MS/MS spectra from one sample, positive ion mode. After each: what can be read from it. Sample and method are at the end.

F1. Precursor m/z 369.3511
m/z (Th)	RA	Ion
57.0703	21.2	C4H9+
81.0699	39.8	C6H9+
83.0855	27.7	C6H11+
95.0854	49.5	C7H11+
109.1012	51.3	C8H13+
135.1168	52.5	C10H15+
147.1167	81.7	C11H15+
149.1324	27.2	C11H17+
161.1324	56.7	C12H17+
369.3514	100.0	precursor
Call: Ion formula C27H45+; adduct and structure open. Likely class: Steroids and steroid derivatives. (p = 1.00). RT = 0.0 min

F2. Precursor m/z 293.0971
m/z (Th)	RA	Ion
90.9765	40.6
96.9217	27.1
98.9188	14.6
114.0549	5.6	C5H8NO2+
118.0862	6.9	C5H12NO2+
132.0655	46.9	C5H10NO3+
158.9639	17.3
160.0602	100.0	C6H10NO4+
161.0638	7.5
293.0974	11.9	precursor
Call: [M+H]+ of C10H16N2O8: EDTA, O=C(O)CN(CCN(CC(=O)O)CC(=O)O)CC(=O)O, or an isomer much like it. Likely class: Carboxylic acids and derivatives. (p = 0.96). RT = 0.2 min.
Candidates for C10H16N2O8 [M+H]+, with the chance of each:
- EDTA, O=C(O)CN(CCN(CC(=O)O)CC(=O)O)CC(=O)O (0.45)
- not listed (0.55)

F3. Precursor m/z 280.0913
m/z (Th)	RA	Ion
82.9448	6.4
86.0964	15.0	C5H12N+
96.9217	36.8
104.1068	73.7	C5H14NO+ choline
105.1102	5.5
164.9307	4.1
221.0183	100.0	C5H11NaO6P+ loss of C3H9N
222.0218	7.6
280.0910	41.2	precursor
Call: Best structure, with high confidence: Glycero-3-phosphocholine, C[N+](C)(C)CCOP(=O)([O-])OCC(O)CO (C8H20NO6P, [M+Na]+). Likely class: Glycerophospholipids. (p = 0.95). RT = 0.2 min.
Candidates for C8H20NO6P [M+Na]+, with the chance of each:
- Glycero-3-phosphocholine, C[N+](C)(C)CCOP(=O)([O-])OCC(O)CO (0.95)
- not listed (0.05)

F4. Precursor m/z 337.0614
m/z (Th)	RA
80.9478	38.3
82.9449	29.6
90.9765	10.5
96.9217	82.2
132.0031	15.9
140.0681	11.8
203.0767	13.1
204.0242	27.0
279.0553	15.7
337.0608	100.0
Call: Not annotated. RT = 0.3 min

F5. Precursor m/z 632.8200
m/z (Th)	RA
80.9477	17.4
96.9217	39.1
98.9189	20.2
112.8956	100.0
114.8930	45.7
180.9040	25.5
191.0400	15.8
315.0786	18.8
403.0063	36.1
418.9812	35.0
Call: No annotation. RT = 0.3 min

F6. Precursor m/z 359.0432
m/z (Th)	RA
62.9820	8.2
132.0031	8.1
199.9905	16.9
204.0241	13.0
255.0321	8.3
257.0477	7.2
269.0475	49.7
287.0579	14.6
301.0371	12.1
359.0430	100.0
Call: Not annotated. RT = 0.3 min

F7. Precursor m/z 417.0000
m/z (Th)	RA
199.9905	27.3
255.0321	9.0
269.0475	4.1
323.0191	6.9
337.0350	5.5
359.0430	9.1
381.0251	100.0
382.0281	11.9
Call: Not annotated. RT = 0.3 min

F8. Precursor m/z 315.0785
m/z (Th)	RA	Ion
72.0810	0.8	C4H10N+
138.0527	1.0	C5H9NNaO2+
143.0315	0.7
154.0108	0.9	C4H5NNaO4+
182.0423	10.1	C6H9NNaO4+
183.0464	0.7
196.0943	1.1
239.0638	1.2	C8H12N2NaO5+ loss of C2H4O3
257.0737	5.3	C8H14N2NaO6+ loss of C2H2O2
315.0787	100.0	precursor
Call: [M+Na]+, C10H16N2O8, O=C(O)CN(CCN(CC(=O)O)CC(=O)O)CC(=O)O, EDTA [level 2]. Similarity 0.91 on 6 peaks. Co-elutes with F5, which gives this ion as a fragment: possibly formed in the source. RT = 0.3 min

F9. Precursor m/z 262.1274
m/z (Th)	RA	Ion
60.0811	11.5	C3H10N+
72.0809	13.2	C4H10N+
85.0284	100.0	C4H5O2+
86.0964	35.8	C5H12N+
114.0661	26.8
130.0499	29.1	C5H8NO3+
132.1019	27.6	C6H14NO2+
145.0495	20.8	C6H9O4+
216.1226	19.9	C10H18NO4+ loss of CH2O2
244.1174	16.3	C11H18NO5+ loss of H2O
Call: acylcarnitine; CAR 4:1;O2; C11H19NO6; [M+H]+. RT = 0.4 min

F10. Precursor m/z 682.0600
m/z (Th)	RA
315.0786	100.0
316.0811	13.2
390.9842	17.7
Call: Unknown. RT = 0.4 min

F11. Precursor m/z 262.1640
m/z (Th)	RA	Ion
60.0812	10.0	C3H10N+
82.9449	8.9
85.0283	100.0	C4H5O2+
86.0964	10.4	C5H12N+
130.0499	23.4	C5H8NO3+
132.1018	7.7	C6H14NO2+
145.0494	22.9	C6H9O4+
200.1279	9.3	C10H18NO3+ loss of C2H6O2
246.1331	9.8	C11H20NO5+ loss of CH4
262.1640	80.3	precursor
Call: CAR 5:0;O, C12H23NO5, [M+H]+; acylcarnitine by its class-specific fragments. RT = 0.4 min

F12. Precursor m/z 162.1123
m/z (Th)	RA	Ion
58.0654	4.9	C3H8N+
60.0811	19.2	C3H10N+
72.0809	4.6	C4H10N+ loss of C3H6O3
73.0108	2.9
84.9596	6.8
85.0283	5.5	C4H5O2+ loss of C3H11NO
102.0913	6.1	C5H12NO+ loss of C2H4O2
103.0389	26.4	C4H7O3+ loss of C3H9N
145.0317	4.5
162.1123	100.0	precursor
Call: Ion formula C7H16NO3+; adduct and structure open. (p = 1.00). RT = 0.4 min

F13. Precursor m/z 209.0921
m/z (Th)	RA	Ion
74.0238	15.3	C2H4NO2+
94.0650	100.0	C6H8N+
99.0075	11.5	C4H3O3+
118.0650	12.0	C8H8N+ loss of C2H5NO3
120.0443	22.8	C7H6NO+ loss of C3H7NO2
136.0757	43.6	C8H10NO+ loss of C2H3NO2
146.0600	62.2	C9H8NO+ loss of CH5NO2
150.0548	30.9	C8H8NO2+ loss of C2H5NO
174.0548	37.5	C10H8NO2+ loss of H2O + NH3
192.0654	58.7	C10H10NO3+ loss of NH3
Call: [M+H]+ of Kynurenine (C10H12N2O3); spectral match. OC(=O)C(N)CC(=O)c1ccccc1N. RT = 0.4 min

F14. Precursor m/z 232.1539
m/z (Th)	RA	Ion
60.0811	9.5	C3H10N+
85.0284	100.0	C4H5O2+
86.0317	4.9
102.0549	10.4
173.0807	18.3	C8H13O4+ loss of C3H9N
186.1125	8.3
232.1539	39.1	precursor
Call: C11H21NO4, seen as [M+H]+: CAR 4:0. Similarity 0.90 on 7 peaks. RT = 0.5 min

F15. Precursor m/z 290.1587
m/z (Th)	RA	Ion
60.0811	25.4	C3H10N+
85.0283	83.2	C4H5O2+
101.0597	23.6	C5H9O2+
129.0547	29.2	C6H9O3+
160.0773	10.3
213.0767	5.0	C10H13O5+ loss of C3H11NO
231.0859	37.1	C10H15O6+ loss of C3H9N
245.0921	15.4
267.8860	4.0
290.1586	100.0	precursor
Call: acylcarnitine; CAR 6:1;O2; C13H23NO6; [M+H]+. RT = 0.5 min

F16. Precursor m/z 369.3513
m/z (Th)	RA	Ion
81.0699	47.7	C6H9+
83.0855	33.3	C6H11+
95.0854	55.8	C7H11+
109.1011	57.8	C8H13+
123.1166	29.8	C9H15+
135.1170	49.6	C10H15+
147.1169	89.2	C11H15+
149.1324	34.9	C11H17+
161.1325	60.6	C12H17+
369.3511	100.0	precursor
Call: Ion formula C27H45+; adduct and structure open. Likely class: Steroids and steroid derivatives. (p = 1.00). RT = 0.6 min

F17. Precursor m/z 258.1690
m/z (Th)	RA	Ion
58.0655	78.0	C3H8N+
74.0970	8.6	C4H12N+
104.1068	35.1	C5H14NO+
123.1168	30.9	C9H15+
140.1446	5.9
195.9699	9.8
214.1456	4.6
234.9512	42.9
235.9537	4.7
258.1690	100.0	precursor
Call: Likely formula C13H23NO4 ([M+H]+, ion C13H24NO4+). (p = 0.95). RT = 0.6 min.
Candidates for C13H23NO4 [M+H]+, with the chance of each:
- 4-oxo-4-(2,2,6,6-tetramethylpiperidin-4-yl)oxybutanoic acid, CC1(C)CC(OC(=O)CCC(=O)O)CC(C)(C)N1 (0.45)
- COC(=O)CC(=O)OC1CC(C)(C)NC(C)(C)C1 (0.16)
- not listed (0.39)

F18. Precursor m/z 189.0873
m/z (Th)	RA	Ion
56.0499	14.0	C3H6N+
58.0655	8.1	C3H8N+
102.0548	100.0	C4H8NO2+ loss of C3H5NO2
103.0594	5.5
105.9630	16.6
139.9822	10.9
143.0814	6.0	C6H11N2O2+ loss of CH2O2
146.0601	12.4
167.9794	14.1
189.0872	18.9	precursor
Call: Ion formula C7H13N2O4+; adduct and structure open. Likely class: Carboxylic acids and derivatives. (p = 0.98). RT = 0.6 min

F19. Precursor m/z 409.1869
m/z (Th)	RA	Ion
146.0599	17.0	C9H8NO+
188.0705	100.0	C11H10NO2+
189.0739	13.8
205.0970	28.0	C11H13N2O2+
206.1005	4.5
Call: Ion formula C22H25N4O4+; adduct and structure open. Likely class: Indoles and derivatives. (p = 0.99). RT = 0.7 min.
Candidates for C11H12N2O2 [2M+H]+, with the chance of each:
- Tryptophan, NC(Cc1c[nH]c2ccccc12)C(=O)O (0.30)
- not listed (0.70)

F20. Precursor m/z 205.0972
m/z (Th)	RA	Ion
118.0650	6.9	C8H8N+ loss of C3H5NO2
132.0808	4.2	C9H10N+ loss of C2H3NO2
144.0807	11.3	C10H10N+ loss of CH3NO2
146.0600	71.1	C9H8NO+ loss of C2H5NO
147.0634	8.6
159.0914	7.7	C10H11N2+ loss of CH2O2
188.0705	100.0	C11H10NO2+ loss of NH3
189.0739	15.0
Call: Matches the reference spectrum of Tryptophan. Formula C11H12N2O2, ion [M+H]+, structure NC(Cc1c[nH]c2ccccc12)C(=O)O. The isomer O=C(O)CNCc1c[nH]c2ccccc12 fits about as well. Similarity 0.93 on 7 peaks. RT = 0.8 min

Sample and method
Species: Homo sapiens
Acquired on: Q Exactive
Preparation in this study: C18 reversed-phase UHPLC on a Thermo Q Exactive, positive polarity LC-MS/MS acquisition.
Method: C18 RP-UHPLC, positive mode, Q Exactive
Material: blood plasma
Project: ONR HumanStudy
Keywords: Sleep
